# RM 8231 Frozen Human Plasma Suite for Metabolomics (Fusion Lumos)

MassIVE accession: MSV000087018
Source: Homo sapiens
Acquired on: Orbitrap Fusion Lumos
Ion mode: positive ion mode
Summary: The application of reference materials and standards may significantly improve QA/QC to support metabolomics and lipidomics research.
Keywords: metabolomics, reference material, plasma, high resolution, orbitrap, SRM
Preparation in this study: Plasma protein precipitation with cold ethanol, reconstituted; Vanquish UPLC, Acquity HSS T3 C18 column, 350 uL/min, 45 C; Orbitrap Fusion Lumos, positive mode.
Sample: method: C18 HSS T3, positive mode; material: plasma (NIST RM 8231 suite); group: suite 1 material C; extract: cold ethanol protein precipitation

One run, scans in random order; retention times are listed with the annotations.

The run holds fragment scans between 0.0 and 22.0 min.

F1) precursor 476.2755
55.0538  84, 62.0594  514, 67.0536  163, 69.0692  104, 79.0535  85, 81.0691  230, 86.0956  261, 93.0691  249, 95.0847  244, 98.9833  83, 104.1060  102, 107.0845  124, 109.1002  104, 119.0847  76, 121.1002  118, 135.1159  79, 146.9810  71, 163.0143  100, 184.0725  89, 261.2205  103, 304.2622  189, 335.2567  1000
Composition C23H43NO7P+; not identified further. Class: Glycerophospholipids. Eluted at 12.96 min.
Peaks: 55.0538: C4H7+; 62.0594: C2H8NO+; 67.0536: C5H7+; 69.0692: C5H9+; 79.0535: C6H7+; 81.0691: C6H9+; 86.0956: C5H12N+; 93.0691: C7H9+; 95.0847: C7H11+; 98.9833: H4O4P+; 104.1060: C5H14NO+; 107.0845: C8H11+; 109.1002: C8H13+; 119.0847: C9H11+; 121.1002: C9H13+; 135.1159: C10H15+; 163.0143: C5H8O4P+; 184.0725: C5H15NO4P+; 261.2205: C18H29O+; 304.2622: C20H34NO+ loss of C3H9O6P; 335.2567: C21H35O3+ loss of C2H8NO4P

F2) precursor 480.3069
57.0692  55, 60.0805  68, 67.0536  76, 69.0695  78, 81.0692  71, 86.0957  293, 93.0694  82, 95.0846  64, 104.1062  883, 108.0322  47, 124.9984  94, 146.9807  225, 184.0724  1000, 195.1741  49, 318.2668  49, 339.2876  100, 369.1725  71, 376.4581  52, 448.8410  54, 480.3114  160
Composition C23H47NO7P+; not identified further. Class: Glycerophospholipids. Eluted at 12.97 min.
Peaks: 57.0692: C4H9+; 60.0805: C3H10N+; 67.0536: C5H7+; 69.0695: C5H9+; 81.0692: C6H9+; 86.0957: C5H12N+; 93.0694: C7H9+; 95.0846: C7H11+; 104.1062: C5H14NO+; 124.9984: C2H6O4P+; 184.0724: C5H15NO4P+; 339.2876: C21H39O3+ loss of C2H8NO4P

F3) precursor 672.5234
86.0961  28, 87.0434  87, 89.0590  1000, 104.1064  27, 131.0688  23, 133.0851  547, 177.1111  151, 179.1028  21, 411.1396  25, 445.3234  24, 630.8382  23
C34H74NO11+; most likely C34H70O11 as [M+NH4]+. No structure assigned. Class: Organooxygen compounds. Eluted at 13.71 min.
Peaks: 87.0434: C4H7O2+; 89.0590: C4H9O2+; 133.0851: C6H13O3+; 177.1111: C8H17O4+
Structure candidates for C34H70O11 [M+NH4]+, most likely first: CCCCCCCCCCCCCCOCCOCCOCCOCCOCCOCCOCCOCCOCCOCCO (28%); CCCCCCCCCCCCC(C)OCCOCCOCCOCCOCCOCCOCCOCCOCCOCCO (in silico) (5%); something else (67%)

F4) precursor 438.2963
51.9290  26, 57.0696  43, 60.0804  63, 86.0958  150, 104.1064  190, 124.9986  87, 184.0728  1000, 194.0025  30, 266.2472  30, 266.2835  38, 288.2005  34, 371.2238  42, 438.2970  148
C21H45NO6P+; most likely C21H44NO6P as [M+H]+. No structure assigned. Class: Glycerophospholipids. Eluted at 12.98 min.
Peaks: 57.0696: C4H9+; 60.0804: C3H10N+; 86.0958: C5H12N+; 104.1064: C5H14NO+; 124.9986: C2H6O4P+; 184.0728: C5H15NO4P+; 438.2970: C21H45NO6P+ (precursor)

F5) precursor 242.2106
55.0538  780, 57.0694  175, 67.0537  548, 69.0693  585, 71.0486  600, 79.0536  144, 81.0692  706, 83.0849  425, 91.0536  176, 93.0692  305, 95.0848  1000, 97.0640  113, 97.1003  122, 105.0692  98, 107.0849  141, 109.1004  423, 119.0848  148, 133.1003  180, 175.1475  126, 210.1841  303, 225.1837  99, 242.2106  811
Composition C14H28NO2+; not identified further. Eluted at 14.05 min.
Peaks: 55.0538: C4H7+ loss of C10H21NO2; 57.0694: C4H9+ loss of C10H19NO2; 67.0537: C5H7+ loss of C9H21NO2; 69.0693: C5H9+ loss of C9H19NO2; 71.0486: C4H7O+ loss of C10H21NO; 79.0536: C6H7+ loss of C8H21NO2; 81.0692: C6H9+ loss of C8H19NO2; 83.0849: C6H11+ loss of C8H17NO2; 91.0536: C7H7+ loss of C7H21NO2; 93.0692: C7H9+ loss of C7H19NO2; 95.0848: C7H11+ loss of C7H17NO2; 97.0640: C6H9O+ loss of C8H19NO; 97.1003: C7H13+ loss of C7H15NO2; 105.0692: C8H9+ loss of C6H19NO2; 107.0849: C8H11+ loss of C6H17NO2; 109.1004: C8H13+ loss of C6H15NO2; 119.0848: C9H11+ loss of C5H17NO2; 133.1003: C10H13+ loss of C4H15NO2; 175.1475: C13H19+ loss of CH9NO2; 210.1841: C13H24NO+ loss of CH4O; 225.1837: C14H25O2+ loss of NH3; 242.2106: C14H28NO2+ (precursor)

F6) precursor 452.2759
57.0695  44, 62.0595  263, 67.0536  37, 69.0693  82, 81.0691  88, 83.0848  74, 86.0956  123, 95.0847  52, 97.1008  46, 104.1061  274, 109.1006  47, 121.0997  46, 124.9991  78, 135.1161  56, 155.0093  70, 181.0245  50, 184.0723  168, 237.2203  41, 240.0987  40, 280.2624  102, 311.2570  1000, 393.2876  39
Composition C21H43NO7P+; not identified further. Class: Glycerophospholipids. Eluted at 13.03 min.
Peaks: 57.0695: C4H9+; 62.0595: C2H8NO+; 69.0693: C5H9+; 81.0691: C6H9+; 83.0848: C6H11+; 86.0956: C5H12N+; 95.0847: C7H11+; 97.1008: C7H13+; 104.1061: C5H14NO+; 109.1006: C8H13+; 121.0997: C9H13+; 124.9991: C2H6O4P+; 135.1161: C10H15+; 155.0093: C3H8O5P+; 181.0245: C5H10O5P+; 184.0723: C5H15NO4P+; 237.2203: C16H29O+; 240.0987: C8H19NO5P+; 280.2624: C18H34NO+ loss of C3H9O6P; 311.2570: C19H35O3+ loss of C2H8NO4P

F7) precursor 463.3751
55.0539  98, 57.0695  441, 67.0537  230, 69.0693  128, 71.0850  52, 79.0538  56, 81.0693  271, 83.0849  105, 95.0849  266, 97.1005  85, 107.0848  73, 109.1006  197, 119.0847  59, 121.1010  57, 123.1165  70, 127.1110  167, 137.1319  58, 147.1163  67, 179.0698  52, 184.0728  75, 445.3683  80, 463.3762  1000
C29H51O4+ fits the precursor and fragments; [M+H]+ of C29H50O4. Structure not assigned. Eluted at 13.96 min.
Peaks: 55.0539: C4H7+; 57.0695: C4H9+; 67.0537: C5H7+; 69.0693: C5H9+; 71.0850: C5H11+; 79.0538: C6H7+; 81.0693: C6H9+; 83.0849: C6H11+; 95.0849: C7H11+; 97.1005: C7H13+; 107.0848: C8H11+; 109.1006: C8H13+; 119.0847: C9H11+; 121.1010: C9H13+; 123.1165: C9H15+; 127.1110: C8H15O+; 137.1319: C10H17+; 147.1163: C11H15+; 179.0698: C10H11O3+; 463.3762: C29H51O4+ (precursor)

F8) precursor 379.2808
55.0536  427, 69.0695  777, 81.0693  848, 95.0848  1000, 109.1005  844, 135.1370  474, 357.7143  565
[M+Na]+ of MG 18:1, C21H40O4. This ion alone may not settle the call. Eluted at 13.82 min.
Peaks: 55.0536: C4H7+; 69.0695: C5H9+; 81.0693: C6H9+; 95.0848: C7H11+; 109.1005: C8H13+

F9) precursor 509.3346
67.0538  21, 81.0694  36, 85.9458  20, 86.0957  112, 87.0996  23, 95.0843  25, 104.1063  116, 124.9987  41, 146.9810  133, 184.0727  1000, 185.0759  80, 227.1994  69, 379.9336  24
Composition C24H50N2O7P+; not identified further. Eluted at 13.08 min.
Peaks: 86.0957: C5H12N+; 104.1063: C5H14NO+; 124.9987: C2H6O4P+; 184.0727: C5H15NO4P+; 227.1994: C14H27O2+
Structure candidates for C24H49N2O7P [M+H]+, most likely first: CCCCCCCCCCCCCCCC(=O)NC(COP(=O)([O-])OCC[N+](C)(C)C)C(=O)O (14%); something else (86%)

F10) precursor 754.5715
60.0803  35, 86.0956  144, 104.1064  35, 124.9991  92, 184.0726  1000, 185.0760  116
Ion formula probably C43H81NO7P+. This ion alone may not settle the call. Eluted at 13.70 min.
Peaks: 86.0956: C5H12N+; 124.9991: C2H6O4P+; 184.0726: C5H15NO4P+

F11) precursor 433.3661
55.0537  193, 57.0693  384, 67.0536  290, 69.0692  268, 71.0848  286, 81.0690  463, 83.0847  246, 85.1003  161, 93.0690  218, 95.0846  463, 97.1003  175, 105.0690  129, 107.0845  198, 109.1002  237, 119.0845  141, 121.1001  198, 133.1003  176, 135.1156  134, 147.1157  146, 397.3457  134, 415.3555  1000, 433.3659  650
Composition C28H49O3+; not identified further. Eluted at 13.97 min.
Peaks: 55.0537: C4H7+; 57.0693: C4H9+; 67.0536: C5H7+; 69.0692: C5H9+; 71.0848: C5H11+; 81.0690: C6H9+; 83.0847: C6H11+; 85.1003: C6H13+; 93.0690: C7H9+; 95.0846: C7H11+; 97.1003: C7H13+; 105.0690: C8H9+; 107.0845: C8H11+; 109.1002: C8H13+; 119.0845: C9H11+; 121.1001: C9H13+; 133.1003: C10H13+; 135.1156: C10H15+; 147.1157: C11H15+; 415.3555: C28H47O2+ loss of H2O; 433.3659: C28H49O3+ (precursor)

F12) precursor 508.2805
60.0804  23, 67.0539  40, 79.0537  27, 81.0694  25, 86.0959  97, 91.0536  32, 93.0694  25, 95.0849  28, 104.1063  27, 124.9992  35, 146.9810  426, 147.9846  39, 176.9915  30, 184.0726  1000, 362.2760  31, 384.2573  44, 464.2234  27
Composition C27H43NO6P+; not identified further. This ion alone may not settle the call. Eluted at 13.06 min.
Peaks: 86.0959: C5H12N+; 184.0726: C5H15NO4P+

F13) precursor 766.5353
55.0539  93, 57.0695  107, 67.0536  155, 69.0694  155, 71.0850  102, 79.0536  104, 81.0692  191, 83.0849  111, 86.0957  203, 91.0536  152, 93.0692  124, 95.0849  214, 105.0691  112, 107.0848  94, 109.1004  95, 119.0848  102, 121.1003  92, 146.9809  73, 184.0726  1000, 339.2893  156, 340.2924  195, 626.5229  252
C43H77NO8P+; most likely C43H76NO8P as [M+H]+. No structure assigned. Class: Glycerophospholipids. Eluted at 13.88 min.
Peaks: 55.0539: C4H7+; 57.0695: C4H9+; 67.0536: C5H7+; 69.0694: C5H9+; 71.0850: C5H11+; 79.0536: C6H7+; 81.0692: C6H9+; 83.0849: C6H11+; 86.0957: C5H12N+; 91.0536: C7H7+; 93.0692: C7H9+; 95.0849: C7H11+; 105.0691: C8H9+; 107.0848: C8H11+; 109.1004: C8H13+; 119.0848: C9H11+; 121.1003: C9H13+; 184.0726: C5H15NO4P+; 339.2893: C24H37N+•; 626.5229: C37H73NO4P+ loss of C6H4O4

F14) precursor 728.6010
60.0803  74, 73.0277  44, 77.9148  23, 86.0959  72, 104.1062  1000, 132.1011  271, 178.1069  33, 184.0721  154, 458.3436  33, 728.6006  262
Ion formula probably C42H82NO8+. Eluted at 14.04 min.
Peaks: 60.0803: C3H10N+; 73.0277: C3H5O2+; 86.0959: C5H12N+; 104.1062: C5H14NO+; 132.1011: C6H14NO2+; 184.0721: C9H12O4+•; 728.6006: C42H82NO8+ (precursor)

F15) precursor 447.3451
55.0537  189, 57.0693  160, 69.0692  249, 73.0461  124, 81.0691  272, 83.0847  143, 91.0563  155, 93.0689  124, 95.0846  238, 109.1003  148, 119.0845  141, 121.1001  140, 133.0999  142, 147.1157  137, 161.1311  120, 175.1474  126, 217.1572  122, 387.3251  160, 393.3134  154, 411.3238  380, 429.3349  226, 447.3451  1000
Composition C28H47O4+; not identified further. Eluted at 13.84 min.
Peaks: 55.0537: C4H7+; 57.0693: C4H9+; 69.0692: C5H9+; 81.0691: C6H9+; 83.0847: C6H11+; 93.0689: C7H9+; 95.0846: C7H11+; 109.1003: C8H13+; 119.0845: C9H11+; 121.1001: C9H13+; 133.0999: C10H13+; 147.1157: C11H15+; 161.1311: C12H17+; 175.1474: C13H19+; 217.1572: C15H21O+; 393.3134: C28H41O+ loss of 3 H2O; 411.3238: C28H43O2+ loss of 2 H2O; 447.3451: C28H47O4+ (precursor)

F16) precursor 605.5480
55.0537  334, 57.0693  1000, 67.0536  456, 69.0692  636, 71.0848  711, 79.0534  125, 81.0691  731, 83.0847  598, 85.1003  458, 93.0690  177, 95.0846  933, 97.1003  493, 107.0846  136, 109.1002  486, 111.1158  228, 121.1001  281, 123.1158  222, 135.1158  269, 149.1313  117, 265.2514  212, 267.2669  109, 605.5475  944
Ion formula probably C39H73O4+. Class: Glycerolipids. Eluted at 13.51 min.
Peaks: 55.0537: C4H7+; 57.0693: C4H9+; 67.0536: C5H7+; 69.0692: C5H9+; 71.0848: C5H11+; 79.0534: C6H7+; 81.0691: C6H9+; 83.0847: C6H11+; 85.1003: C6H13+; 93.0690: C7H9+; 95.0846: C7H11+; 97.1003: C7H13+; 107.0846: C8H11+; 109.1002: C8H13+; 111.1158: C8H15+; 121.1001: C9H13+; 123.1158: C9H15+; 135.1158: C10H15+; 149.1313: C11H17+; 265.2514: C18H33O+; 267.2669: C18H35O+; 605.5475: C39H73O4+ (precursor)

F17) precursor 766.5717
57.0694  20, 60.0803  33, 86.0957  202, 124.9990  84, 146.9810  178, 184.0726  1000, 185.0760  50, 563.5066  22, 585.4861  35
Composition C44H81NO7P+; not identified further. Class: Glycerophospholipids. Eluted at 14.04 min.
Peaks: 86.0957: C5H12N+; 124.9990: C2H6O4P+; 184.0726: C5H15NO4P+

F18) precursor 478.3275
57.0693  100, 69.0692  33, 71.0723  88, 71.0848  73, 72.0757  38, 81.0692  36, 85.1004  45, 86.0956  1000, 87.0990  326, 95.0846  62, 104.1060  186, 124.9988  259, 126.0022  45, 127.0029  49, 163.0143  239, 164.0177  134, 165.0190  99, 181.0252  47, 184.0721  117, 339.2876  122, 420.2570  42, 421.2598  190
Composition C24H49NO6P+; not identified further. Class: Glycerophospholipids. Eluted at 13.24 min.
Peaks: 57.0693: C4H9+; 71.0848: C5H11+; 85.1004: C6H13+; 86.0956: C5H12N+; 95.0846: C7H11+; 104.1060: C5H14NO+; 124.9988: C2H6O4P+; 163.0143: C5H8O4P+; 181.0252: C5H10O5P+; 184.0721: C5H15NO4P+; 339.2876: C21H39O3+ loss of C3H10NO3P

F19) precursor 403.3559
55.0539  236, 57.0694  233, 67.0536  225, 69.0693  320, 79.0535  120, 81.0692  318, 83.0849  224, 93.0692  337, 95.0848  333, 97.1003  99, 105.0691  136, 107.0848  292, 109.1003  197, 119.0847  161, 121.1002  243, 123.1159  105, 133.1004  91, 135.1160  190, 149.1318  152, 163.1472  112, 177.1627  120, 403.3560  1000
Composition C27H47O2+; not identified further. Eluted at 13.93 min.
Peaks: 55.0539: C4H7+; 57.0694: C4H9+; 67.0536: C5H7+; 69.0693: C5H9+; 79.0535: C6H7+; 81.0692: C6H9+; 83.0849: C6H11+; 93.0692: C7H9+; 95.0848: C7H11+; 97.1003: C7H13+; 105.0691: C8H9+; 107.0848: C8H11+; 109.1003: C8H13+; 119.0847: C9H11+; 121.1002: C9H13+; 123.1159: C9H15+; 133.1004: C10H13+; 135.1160: C10H15+; 149.1318: C11H17+; 163.1472: C12H19+; 177.1627: C13H21+; 403.3560: C27H47O2+ (precursor)

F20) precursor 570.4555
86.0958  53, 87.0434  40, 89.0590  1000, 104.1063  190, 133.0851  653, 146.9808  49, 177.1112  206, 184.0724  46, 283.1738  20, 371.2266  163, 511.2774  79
C29H64NO9+; most likely C29H60O9 as [M+NH4]+. No structure assigned. Class: Organooxygen compounds. Eluted at 13.50 min.
Peaks: 89.0590: C4H9O2+; 133.0851: C6H13O3+; 177.1112: C8H17O4+
Structure candidates for C29H60O9 [M+NH4]+, most likely first: CCCCCCCCCCCC(C)OCCOCCOCCOCCOCCOCCOCCOCCO (26%); CCCCCCCCCCCCCOCCOCCOCCOCCOCCOCCOCCOCCO (14%); CCCCCCCCCCC(CC)OCCOCCOCCOCCOCCOCCOCCOCCO (in silico) (4%); CCCCCCC(CCCCCC)OCCOCCOCCOCCOCCOCCOCCOCCO (in silico) (3%); something else (53%)

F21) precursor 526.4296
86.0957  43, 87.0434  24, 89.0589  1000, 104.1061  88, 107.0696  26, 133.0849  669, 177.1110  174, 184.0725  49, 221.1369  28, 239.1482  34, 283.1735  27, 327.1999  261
C27H60NO8+; most likely C27H56O8 as [M+NH4]+. No structure assigned. Class: Organooxygen compounds. Eluted at 13.50 min.
Peaks: 327.1999: C14H31O8+ loss of C13H29N
Structure candidates for C27H56O8 [M+NH4]+, most likely first: CCCCCCCCCCCCCOCCOCCOCCOCCOCCOCCOCCO (19%); CCCCCCCCCCCC(C)OCCOCCOCCOCCOCCOCCOCCO (in silico) (10%); something else (71%)

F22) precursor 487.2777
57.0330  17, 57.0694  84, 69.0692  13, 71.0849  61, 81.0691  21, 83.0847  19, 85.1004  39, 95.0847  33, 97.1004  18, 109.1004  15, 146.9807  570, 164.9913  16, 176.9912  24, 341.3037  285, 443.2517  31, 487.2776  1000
Composition C23H45NaO7P+; not identified further. Class: Glycerophospholipids. May be an in-source fragment. Eluted at 13.70 min.
Peaks: 57.0694: C4H9+; 71.0849: C5H11+; 85.1004: C6H13+; 95.0847: C7H11+; 146.9807: C2H5NaO4P+; 176.9912: C3H7NaO5P+; 341.3037: C21H41O3+ loss of C2H4NaO4P; 487.2776: C23H45NaO7P+ (precursor)

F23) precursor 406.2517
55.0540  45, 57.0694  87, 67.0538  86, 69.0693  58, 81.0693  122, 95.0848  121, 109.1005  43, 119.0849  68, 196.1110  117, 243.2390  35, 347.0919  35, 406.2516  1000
Ion formula probably C30H32N+. Eluted at 14.11 min.
Peaks: 55.0540: C4H7+; 57.0694: C4H9+; 67.0538: C5H7+; 69.0693: C5H9+; 81.0693: C6H9+; 95.0848: C7H11+; 109.1005: C8H13+; 119.0849: C9H11+; 196.1110: C14H14N+; 406.2516: C30H32N+ (precursor)
Structure candidates for C30H31N [M+H]+, most likely first: diAMS, CC(C)(c1ccccc1)c1ccc(Nc2ccc(C(C)(C)c3ccccc3)cc2)cc1 (14%); something else (86%)
